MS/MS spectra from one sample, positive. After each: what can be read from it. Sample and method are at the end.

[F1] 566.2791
155.071	100 [C8H11O3+]
241.110	38
173.085	33
291.144	26 [C13H23O7+]
159.052	22
300.097	20
254.247	20 [C16H32NO+]
378.871	20
147.075	19
563.247	17
312.124	16
446.031	16
259.113	16 [C19H15O+]
385.213	14
242.959	14
119.084	14
105.052	13
196.133	13 [C11H18NO2+]
477.192	13
338.203	12
412.726	12
233.080	12 [C13H13O4+]
479.973	12
208.099	11
198.085	11
433.202	11
119.068	11
170.105	11
173.142	10
220.999	10
303.228	10
458.111	10
133.100	10 [C10H13+]
156.069	10
367.210	10 [C20H31O6+ (loss of C5H13NO7)]
217.082	10
Annotation: The ion is C25H44NO13+. Class: Carboxylic acids and derivatives. This ion alone may not settle the call. Retention time: 5.2 min.

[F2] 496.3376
184.073	100 [C5H15NO4P+]
104.107	19 [C5H14NO+]
496.338	12 [precursor]
185.075	9
125.003	7
313.267	6
258.108	4
478.317	4
325.274	4
166.066	3
Annotation: Fragments are those of a lysophosphatidylcholine. Mass fits LPC 16:0, C24H50NO7P, as [M+H]+. Retention time: 6.0 min.

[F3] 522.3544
184.072	100
104.107	25 [C5H14NO+]
522.352	11 [precursor]
124.998	10
504.344	8 [C26H51NO6P+ (loss of H2O)]
339.286	6
258.113	5
236.144	5 [C17H18N+]
185.080	4 [C9H13O4+]
105.111	3
104.127	3
215.959	2
135.118	2
239.167	2
143.086	2
185.055	2
109.105	2
121.098	2
97.103	2
Annotation: Fragments are those of a lysophosphatidylcholine. Mass fits LPC 18:1, C26H52NO7P, as [M+H]+. Retention time: 6.2 min.

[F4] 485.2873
313.272	100 [C19H37O3+ (loss of C3H9O6P)]
314.273	20
98.983	10
155.013	9
184.069	5
95.086	4
173.019	4
124.997	4
109.099	3
239.229	3
127.144	3
313.222	3
310.309	3
339.190	2
147.104	2
181.160	2
245.023	2
247.053	2
104.105	2
340.302	2
419.187	2
315.285	2
275.288	2
96.087	2
143.080	2
161.098	2
Annotation: C22H45O9P, [M+H]+: LPG 16:0 or an isomer (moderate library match). Belongs to lysophosphatidylglycerol. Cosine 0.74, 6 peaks. Retention time: 6.1 min.

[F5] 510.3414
510.342	100 [precursor]
104.107	81 [C5H14NO+]
132.102	24 [C6H14NO2+]
133.105	8
105.111	5
213.175	2
103.064	2
252.141	2
159.116	2
174.132	2
119.082	2
135.119	2
169.002	2
299.172	2
Annotation: The ion is C28H48NO7+. Class: Fatty Acyls. Retention time: 5.5 min.

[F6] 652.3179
155.070	100 [C8H11O3+]
291.135	31
259.119	31 [C12H19O6+]
205.091	30
241.124	26 [C16H17O2+]
312.262	20
327.152	20
325.260	19
437.223	18
522.219	18 [C22H36NO13+ (loss of C7H14O2)]
649.222	17
181.122	17 [C11H17O2+]
191.148	17
313.138	16
238.217	16 [C15H28NO+]
319.999	16
133.102	15 [C10H13+]
156.070	15
316.116	15
357.203	15
406.081	15 [C11H20NO15+]
334.133	14 [C10H24NO11+]
368.215	14
241.094	14
303.102	14 [C20H15O3+]
310.184	14 [C13H28NO7+]
318.148	14 [C21H20NO2+]
305.030	14 [C14H9O8+]
650.307	13
373.166	13
403.038	13
158.118	13 [C8H16NO2+]
379.199	13 [C17H31O9+]
276.920	13
467.260	13
204.044	12
Annotation: Ion C29H50NO15+, likely [M+NH4]+ of C29H46O15; structure open. Class: Carboxylic acids and derivatives. This ion alone may not settle the call. Retention time: 5.5 min.

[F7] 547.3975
305.137	100 [C17H21O5+]
193.012	81 [C9H5O5+]
262.255	26
306.142	17
276.264	11
211.021	11
436.078	9
147.114	9
201.162	9
306.116	7
274.247	7
424.052	6
494.006	6
193.999	6
266.972	6
237.016	5
545.328	5
308.373	5
416.294	5
323.184	5 [C18H27O5+]
528.477	4
493.975	4
256.270	4
495.443	4
323.149	4
271.137	4
324.143	4
377.117	3
Annotation: Ion C33H55O6+, likely [M+H]+ of C33H54O6; structure open. Class: Benzene and substituted derivatives. Retention time: 9.9 min.
Structure candidates for C33H54O6 [M+H]+, most likely first: Tris(2-ethylhexyl)trimellitate, CCCCC(CC)COC(=O)c1ccc(C(=O)OCC(CC)CCCC)c(C(=O)OCC(CC)CCCC)c1, p=21%; trioctyl benzene-1,2,4-tricarboxylate, CCCCCCCCOC(=O)c1ccc(C(=O)OCCCCCCCC)c(C(=O)OCCCCCCCC)c1, p=18%; other, p=61%

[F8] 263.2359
135.116	100 [C10H15+ (loss of C8H16O)]
121.101	92 [C9H13+ (loss of C9H18O)]
95.086	84 [C7H11+ (loss of C11H20O)]
147.114	79
107.087	78 [C8H11+ (loss of C10H20O)]
105.070	55 [C8H9+ (loss of C10H22O)]
133.099	48
175.147	47 [C13H19+ (loss of C5H12O)]
149.129	39
119.085	37 [C9H11+ (loss of C9H20O)]
109.099	34
177.161	30
122.105	21
163.148	21 [C12H19+ (loss of C6H12O)]
161.133	20 [C12H17+ (loss of C6H14O)]
263.233	16
106.074	16
99.075	12
117.071	11 [C9H9+ (loss of C9H22O)]
159.111	11
209.185	11
189.161	11
199.150	10
217.189	10
123.114	10
139.113	9 [C9H15O+ (loss of C9H16)]
124.122	9
123.074	9
108.088	8
115.907	8
148.119	8
163.175	8
164.150	8
245.221	8
189.096	8
149.154	7
Annotation: The ion is C18H31O+. Retention time: 7.0 min.

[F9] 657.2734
657.273	100 [precursor]
467.188	34
299.109	31
381.153	31
553.225	25
295.116	24
385.141	22
281.098	21
471.177	14
195.059	13
468.188	9
367.134	9 [C16H24NaO8+]
382.150	7
557.213	7
213.072	6 [C8H14NaO5+]
209.082	6 [C11H13O4+]
472.179	5
386.145	4
273.155	3
282.119	3
282.097	3
373.166	3
210.084	3
383.159	3
469.206	2
192.989	2
209.062	2 [C14H9O2+]
237.206	2
346.168	2
357.208	2 [C22H29O4+]
319.127	2
123.104	2
214.078	2
234.872	2
386.192	2
359.217	2 [C20H32NaO4+]
Annotation: Ion C29H46NaO15+, likely [M+Na]+ of C29H46O15; structure open. Class: Carboxylic acids and derivatives. Retention time: 5.5 min.
Structure candidates for C29H46O15 [M+Na]+, most likely first: COC(=O)CC(C)OC(=O)CC(C)OC(=O)CC(C)OC(=O)CC(C)OC(=O)CC(C)OC(=O)CC(C)OC(=O)CC(C)O (in silico), p=18%; other, p=82%

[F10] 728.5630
276.267	100 [C19H34N+]
277.271	26
272.256	23
530.485	17
294.276	16
259.241	16 [C19H31+]
368.316	13 [C22H42NO3+]
548.502	12 [C35H66NO3+ (loss of C6H12O6)]
247.243	9 [C18H31+]
532.510	8 [C35H66NO2+ (loss of C6H12O7)]
338.305	6 [C21H40NO2+]
549.501	5 [C39H65O+ (loss of C2H13NO8)]
710.566	5
533.508	4 [C39H65+ (loss of C2H13NO9)]
531.497	4
97.029	4 [C5H5O2+]
254.245	4
260.241	4
175.145	4
350.319	4
278.273	3
369.318	3
295.284	3
96.081	3
518.483	3
273.256	2
264.267	2
110.098	2
351.303	2
362.303	2
Annotation: Lipid HexCer 35:2;O3 (C41H77NO9, [M+H]+); chains and positions are not fixed. Retention time: 8.8 min.

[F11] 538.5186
264.267	100 [C18H34N+]
282.280	27 [C18H36NO+]
265.276	18
283.280	9
252.271	9
363.786	8
318.796	7
190.871	6
117.958	5
277.807	5
408.793	5
305.221	4
263.784	4
225.235	4
309.102	4
336.804	4
354.803	4
218.912	4
264.226	4
473.953	4
273.794	3
253.270	3
319.804	3
230.889	3
290.931	3
320.787	3
295.003	3
520.516	3
177.051	3
266.274	3
426.800	3
189.161	3
124.992	3
503.499	3
121.099	3
217.008	3
Annotation: ceramide; Cer 18:1;O2/16:0; C34H67NO3; [M+H]+. Retention time: 10.0 min.

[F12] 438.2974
266.282	100
284.295	16 [C18H38NO+ (loss of C3H7O5P)]
267.287	14
364.257	5
155.011	5 [C3H8O5P+]
420.282	4
438.298	3 [precursor]
285.299	3
Annotation: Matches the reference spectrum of LPE O-16:1: C21H44NO6P, ion [M+H]+. Class: ether lysophosphatidylethanolamine. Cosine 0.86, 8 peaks. Retention time: 6.2 min.

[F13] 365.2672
365.267	100 [precursor]
347.259	20 [C22H35O3+ (loss of H2O)]
348.266	5
121.102	4 [C9H13+]
165.093	4
194.130	4
95.085	3 [C7H11+]
151.074	3 [C9H11O2+]
159.119	3
123.082	3
187.150	3
135.077	2
152.083	2
145.101	2 [C11H13+]
319.267	2
135.116	2 [C10H15+]
166.098	2
109.098	2
121.068	2
133.065	1 [C9H9O+]
137.059	1 [C8H9O2+]
137.095	1
97.067	1
129.071	1
133.103	1
131.086	1 [C10H11+]
157.101	1 [C12H13+]
163.108	1
305.245	1
349.267	1
161.117	1 [C8H17O3+]
125.061	1
109.063	1
111.045	1 [C6H7O2+]
151.114	1
105.070	1 [C8H9+]
Annotation: Ion formula probably C22H37O4+. Retention time: 6.2 min.

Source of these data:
Organism: Oculina patagonica
Mass spectrometer: maXis
This injection: material: coral tissue; setting: 28 °C; method: C18 reversed phase, ESI positive, maXis Q-TOF; treatment: coral with the two vibrios in separate membranes
Project: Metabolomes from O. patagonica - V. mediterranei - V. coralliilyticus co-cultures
